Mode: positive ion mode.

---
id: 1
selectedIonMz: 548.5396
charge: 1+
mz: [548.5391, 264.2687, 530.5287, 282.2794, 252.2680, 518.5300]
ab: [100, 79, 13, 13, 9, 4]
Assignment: Ion formula C36H70NO2+; adduct and structure open. Likely class: Sphingolipids. (p = 1.00). It comes off at 7.4 min.

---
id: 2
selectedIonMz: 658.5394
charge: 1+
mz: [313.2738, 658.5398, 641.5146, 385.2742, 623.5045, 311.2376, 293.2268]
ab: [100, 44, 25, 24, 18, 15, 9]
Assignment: diacylglycerol; DG 16:0_22:6; C41H68O5; [M+NH4]+. Double-bond positions are not determined. It comes off at 7.4 min.

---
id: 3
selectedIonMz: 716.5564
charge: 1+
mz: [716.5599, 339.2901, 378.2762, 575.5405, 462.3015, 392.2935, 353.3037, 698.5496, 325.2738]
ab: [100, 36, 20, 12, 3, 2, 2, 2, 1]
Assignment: Ion C40H79NO7P+, likely [M+H]+ of C40H78NO7P; structure open. Likely class: Glycerophospholipids. (p = 0.99). It comes off at 7.5 min.

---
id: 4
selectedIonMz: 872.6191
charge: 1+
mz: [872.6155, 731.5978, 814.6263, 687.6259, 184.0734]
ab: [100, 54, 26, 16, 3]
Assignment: Formula only (level 4): ion C51H87NO8P+; adduct uncertain. It comes off at 7.6 min.

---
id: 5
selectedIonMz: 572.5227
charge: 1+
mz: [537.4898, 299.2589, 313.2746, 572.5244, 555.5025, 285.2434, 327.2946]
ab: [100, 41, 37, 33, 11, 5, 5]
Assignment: [M+NH4]+ of DG 15:0_16:0, C34H66O5 (rule-based lipid annotation). Branching and the place of the chain on the backbone are not determined. It comes off at 7.6 min.

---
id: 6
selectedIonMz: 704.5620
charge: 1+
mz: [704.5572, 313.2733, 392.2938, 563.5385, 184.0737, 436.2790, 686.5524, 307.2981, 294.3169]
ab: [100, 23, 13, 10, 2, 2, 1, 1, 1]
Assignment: Ion formula C39H79NO7P+; adduct and structure open. Likely class: Glycerophospholipids. (p = 1.00). It comes off at 7.7 min.

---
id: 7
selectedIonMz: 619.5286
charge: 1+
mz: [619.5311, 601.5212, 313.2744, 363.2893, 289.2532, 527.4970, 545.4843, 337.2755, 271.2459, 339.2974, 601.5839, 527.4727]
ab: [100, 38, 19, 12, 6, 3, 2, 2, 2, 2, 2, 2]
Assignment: Main product ions: 601.5212 C39H69O4+, 363.2893 C23H39O3+, 337.2755 C21H37O3+, 313.2744 C19H37O3+, 289.2532 C20H33O+. Ion C39H71O5+, likely [M+H]+ of C39H70O5; structure open. Likely class: Glycerolipids. (p = 0.95). It comes off at 7.7 min.

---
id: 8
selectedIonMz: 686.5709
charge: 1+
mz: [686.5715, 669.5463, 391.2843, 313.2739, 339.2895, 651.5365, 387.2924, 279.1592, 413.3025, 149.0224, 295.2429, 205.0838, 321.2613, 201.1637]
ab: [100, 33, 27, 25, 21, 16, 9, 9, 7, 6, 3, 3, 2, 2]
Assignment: Level 3: DG 40:6 | C43H72O5 | [M+NH4]+. It comes off at 7.7 min.

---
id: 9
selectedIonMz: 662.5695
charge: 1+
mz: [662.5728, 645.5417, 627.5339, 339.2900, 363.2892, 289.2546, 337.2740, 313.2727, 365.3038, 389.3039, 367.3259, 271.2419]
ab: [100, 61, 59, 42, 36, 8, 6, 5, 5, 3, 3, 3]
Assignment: Assigned ions: 645.5417 C41H73O5+, 627.5339 C41H71O4+. DG 18:1_20:3, C41H72O5, [M+NH4]+; diacylglycerol by its class-specific fragments. Chain lengths come from the fragments; sn-positions and double-bond positions are open. It comes off at 7.8 min.

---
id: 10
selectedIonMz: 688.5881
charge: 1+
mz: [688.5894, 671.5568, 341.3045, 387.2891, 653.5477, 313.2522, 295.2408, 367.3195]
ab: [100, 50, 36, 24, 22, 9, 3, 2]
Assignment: Peaks explained: 671.5568 C43H75O5+, 387.2891 C25H39O3+, 341.3045 C21H41O3+. Level 3: DG 18:0_22:5 | C43H74O5 | [M+NH4]+. It comes off at 8.1 min.

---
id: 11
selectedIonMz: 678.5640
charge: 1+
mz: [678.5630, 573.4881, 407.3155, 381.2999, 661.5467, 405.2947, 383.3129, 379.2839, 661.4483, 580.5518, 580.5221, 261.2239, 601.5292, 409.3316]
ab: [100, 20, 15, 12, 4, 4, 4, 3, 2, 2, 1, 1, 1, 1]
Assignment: Main product ions: 573.4881 C37H65O4+, 407.3155 C25H43O4+. Ion C41H76NO6+, likely [M+NH4]+ of C41H72O6; structure open. Likely class: Glycerolipids. (p = 0.96). It comes off at 8.1 min.

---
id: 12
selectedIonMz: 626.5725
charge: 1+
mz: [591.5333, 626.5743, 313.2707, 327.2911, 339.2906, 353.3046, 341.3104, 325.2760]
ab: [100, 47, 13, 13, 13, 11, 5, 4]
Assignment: Ion C38H76NO5+, likely [M+NH4]+ of C38H72O5; structure open. Likely class: Glycerolipids. (p = 0.98). It comes off at 8.2 min.

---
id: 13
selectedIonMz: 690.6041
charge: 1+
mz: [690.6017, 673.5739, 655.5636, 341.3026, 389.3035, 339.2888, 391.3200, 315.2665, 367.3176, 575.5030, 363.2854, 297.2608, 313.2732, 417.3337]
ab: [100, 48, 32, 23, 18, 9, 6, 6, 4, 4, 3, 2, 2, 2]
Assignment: Main product ions: 673.5739 C43H77O5+, 655.5636 C43H75O4+. Level 3: DG 40:4 | C43H76O5 | [M+NH4]+. It comes off at 8.3 min.

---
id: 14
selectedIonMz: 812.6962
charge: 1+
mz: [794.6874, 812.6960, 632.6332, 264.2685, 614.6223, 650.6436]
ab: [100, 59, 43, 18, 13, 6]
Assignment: Fragment formulas: 794.6874 C48H92NO7+, 650.6436 C42H84NO3+, 632.6332 C42H82NO2+, 614.6223 C42H80NO+, 264.2685 C18H34N+. Ion formula C48H94NO8+; adduct and structure open. Likely class: Sphingolipids. (p = 1.00). It comes off at 8.4 min.

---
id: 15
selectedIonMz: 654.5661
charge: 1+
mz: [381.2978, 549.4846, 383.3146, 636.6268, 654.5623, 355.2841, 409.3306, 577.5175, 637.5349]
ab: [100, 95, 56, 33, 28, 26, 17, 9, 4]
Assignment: Main product ions: 549.4846 C35H65O4+, 383.3146 C23H43O4+, 381.2978 C23H41O4+. Ion C39H76NO6+, likely [M+NH4]+ of C39H72O6; structure open. Likely class: Glycerolipids. (p = 0.98). It comes off at 8.4 min.

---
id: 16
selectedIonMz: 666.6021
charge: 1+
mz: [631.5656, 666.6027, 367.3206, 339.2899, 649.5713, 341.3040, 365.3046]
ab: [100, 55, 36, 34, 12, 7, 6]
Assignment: Head-group and chain ions give diacylglycerol: DG 18:1_20:1, C41H76O5, [M+NH4]+. Chain lengths come from the fragments; sn-positions and double-bond positions are open. It comes off at 8.5 min.

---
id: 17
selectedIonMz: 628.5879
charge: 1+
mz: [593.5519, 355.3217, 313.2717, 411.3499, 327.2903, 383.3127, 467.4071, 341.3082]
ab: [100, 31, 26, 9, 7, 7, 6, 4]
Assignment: Assigned ions: 593.5519 C38H73O4+, 355.3217 C22H43O3+. Fragments are those of a diacylglycerol. Mass fits DG 16:0_19:0, C38H74O5, as [M+NH4]+. It comes off at 8.6 min.

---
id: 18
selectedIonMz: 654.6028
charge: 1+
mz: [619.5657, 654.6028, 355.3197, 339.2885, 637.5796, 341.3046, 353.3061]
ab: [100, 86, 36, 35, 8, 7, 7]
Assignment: Fragments: 619.5657 C40H75O4+, 355.3197 C22H43O3+. Fragments are those of a diacylglycerol. Mass fits DG 18:1_19:0, C40H76O5, as [M+NH4]+. Chain lengths come from the fragments; sn-positions and double-bond positions are open. It comes off at 8.7 min.

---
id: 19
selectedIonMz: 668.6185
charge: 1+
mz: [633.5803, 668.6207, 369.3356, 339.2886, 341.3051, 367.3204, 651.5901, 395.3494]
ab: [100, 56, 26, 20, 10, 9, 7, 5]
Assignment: [M+NH4]+ of DG 38:1, C41H78O5 (rule-based lipid annotation). Sum composition; the individual chains are not resolved. It comes off at 8.9 min.

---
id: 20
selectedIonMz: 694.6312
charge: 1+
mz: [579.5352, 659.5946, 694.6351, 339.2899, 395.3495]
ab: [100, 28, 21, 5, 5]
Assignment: Ion C43H84NO5+, likely [M+NH4]+ of C43H80O5; structure open. Likely class: Glycerolipids. (p = 0.97). It comes off at 8.9 min.

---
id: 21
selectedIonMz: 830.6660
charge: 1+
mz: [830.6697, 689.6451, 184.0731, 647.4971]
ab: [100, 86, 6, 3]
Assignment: Ion formula C47H93NO8P+; adduct and structure open. Likely class: Glycerophospholipids. (p = 1.00). It comes off at 8.9 min.

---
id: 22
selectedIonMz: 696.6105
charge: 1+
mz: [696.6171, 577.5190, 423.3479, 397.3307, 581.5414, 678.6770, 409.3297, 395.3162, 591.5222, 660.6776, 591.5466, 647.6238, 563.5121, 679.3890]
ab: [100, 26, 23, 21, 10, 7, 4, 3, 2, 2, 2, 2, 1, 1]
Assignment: Ion formula C42H82NO6+; adduct and structure open. Likely class: Glycerolipids. (p = 0.98). It comes off at 9.0 min.

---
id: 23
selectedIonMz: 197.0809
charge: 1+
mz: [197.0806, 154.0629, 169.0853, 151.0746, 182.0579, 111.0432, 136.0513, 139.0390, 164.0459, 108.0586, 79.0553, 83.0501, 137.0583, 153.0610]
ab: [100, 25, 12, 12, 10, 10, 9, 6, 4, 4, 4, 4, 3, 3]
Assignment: Assigned ions: 169.0853 C9H13O3+, 151.0746 C9H11O2+, 139.0390 C7H7O3+, 111.0432 C6H7O2+. Ion formula C10H13O4+; adduct and structure open. (p = 1.00). It comes off at 9.5 min.

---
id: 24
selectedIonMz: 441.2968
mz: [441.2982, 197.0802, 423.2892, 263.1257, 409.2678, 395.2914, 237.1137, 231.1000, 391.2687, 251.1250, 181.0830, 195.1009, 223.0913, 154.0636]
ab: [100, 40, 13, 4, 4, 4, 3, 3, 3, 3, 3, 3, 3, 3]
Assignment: No annotation. It comes off at 9.5 min.

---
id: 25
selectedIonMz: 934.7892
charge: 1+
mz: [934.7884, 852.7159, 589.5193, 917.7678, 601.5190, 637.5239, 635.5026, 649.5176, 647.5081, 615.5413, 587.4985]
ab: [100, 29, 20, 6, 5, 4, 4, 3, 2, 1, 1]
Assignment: Assigned ions: 649.5176 C43H69O4+, 635.5026 C42H67O4+, 601.5190 C39H69O4+, 589.5193 C38H69O4+. Ion C60H104NO6+, likely [M+NH4]+ of C60H100O6; structure open. Likely class: Glycerolipids. (p = 0.98). It comes off at 10.1 min.

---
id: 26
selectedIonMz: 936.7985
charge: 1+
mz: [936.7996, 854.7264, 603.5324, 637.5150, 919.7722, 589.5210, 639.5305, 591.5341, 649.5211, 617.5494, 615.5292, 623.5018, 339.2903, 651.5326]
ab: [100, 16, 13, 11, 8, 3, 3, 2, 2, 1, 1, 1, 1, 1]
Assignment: Assigned ions: 919.7722 C60H103O6+, 854.7264 C54H96NO6+, 603.5324 C39H71O4+, 589.5210 C38H69O4+. Ion formula C60H106NO6+; adduct and structure open. Likely class: Glycerolipids. (p = 0.99). It comes off at 10.3 min.

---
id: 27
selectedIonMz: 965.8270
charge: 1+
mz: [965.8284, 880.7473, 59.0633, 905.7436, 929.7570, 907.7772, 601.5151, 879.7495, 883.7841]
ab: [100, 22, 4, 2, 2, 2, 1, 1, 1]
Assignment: Ion formula C61H109N2O6+; adduct and structure open. Another ion of the same compound would help confirm this. (p = 0.94). It comes off at 10.3 min.

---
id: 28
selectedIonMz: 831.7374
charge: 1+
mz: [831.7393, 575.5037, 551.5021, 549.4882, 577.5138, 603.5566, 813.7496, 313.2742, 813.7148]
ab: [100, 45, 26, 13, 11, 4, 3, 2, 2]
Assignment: Ion C53H99O6+, likely [M+H]+ of C53H98O6; structure open. Likely class: Glycerolipids. (p = 0.96). It comes off at 10.4 min.

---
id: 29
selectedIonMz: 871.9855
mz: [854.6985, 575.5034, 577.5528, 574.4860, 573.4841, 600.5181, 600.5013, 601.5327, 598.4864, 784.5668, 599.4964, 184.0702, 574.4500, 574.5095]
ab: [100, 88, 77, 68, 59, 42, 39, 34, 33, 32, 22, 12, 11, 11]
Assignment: Not annotated. It comes off at 10.4 min.

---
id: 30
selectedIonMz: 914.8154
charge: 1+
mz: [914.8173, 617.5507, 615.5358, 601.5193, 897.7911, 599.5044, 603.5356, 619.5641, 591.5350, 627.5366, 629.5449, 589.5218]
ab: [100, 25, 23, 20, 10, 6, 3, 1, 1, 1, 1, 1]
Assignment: Lipid: TG 55:4 (C58H104O6, [M+NH4]+). Only the total of carbons and double bonds is known. It comes off at 10.6 min.

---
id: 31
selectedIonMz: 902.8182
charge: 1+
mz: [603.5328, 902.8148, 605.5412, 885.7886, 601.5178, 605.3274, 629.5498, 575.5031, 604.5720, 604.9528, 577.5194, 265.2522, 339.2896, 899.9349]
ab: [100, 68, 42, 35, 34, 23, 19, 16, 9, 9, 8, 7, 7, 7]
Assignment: Ion formula C57H108NO6+; adduct and structure open. Likely class: Glycerolipids. (p = 1.00). It comes off at 10.6 min.

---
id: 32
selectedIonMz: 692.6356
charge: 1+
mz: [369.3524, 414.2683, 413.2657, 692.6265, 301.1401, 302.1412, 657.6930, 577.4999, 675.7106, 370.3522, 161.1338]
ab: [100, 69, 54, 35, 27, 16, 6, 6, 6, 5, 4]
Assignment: [M+NH4]+ of CE 20:3, C47H78O2 (rule-based lipid annotation). It comes off at 10.8 min.

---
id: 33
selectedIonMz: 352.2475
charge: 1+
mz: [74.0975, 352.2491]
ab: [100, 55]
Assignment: Ion formula C20H34NO4+; adduct and structure open. (p = 0.95). It comes off at 11.1 min.

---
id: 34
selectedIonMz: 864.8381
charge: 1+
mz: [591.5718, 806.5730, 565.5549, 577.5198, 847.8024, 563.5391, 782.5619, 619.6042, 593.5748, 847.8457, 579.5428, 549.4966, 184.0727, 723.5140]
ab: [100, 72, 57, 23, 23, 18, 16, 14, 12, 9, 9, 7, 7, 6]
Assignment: Assigned ions: 619.6042 C41H79O3+, 591.5718 C39H75O3+, 565.5549 C37H73O3+, 563.5391 C37H71O3+. Tentative composition C55H110NO5+. It comes off at 11.2 min.

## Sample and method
Method: positive mode
Run type: pooled QC
Data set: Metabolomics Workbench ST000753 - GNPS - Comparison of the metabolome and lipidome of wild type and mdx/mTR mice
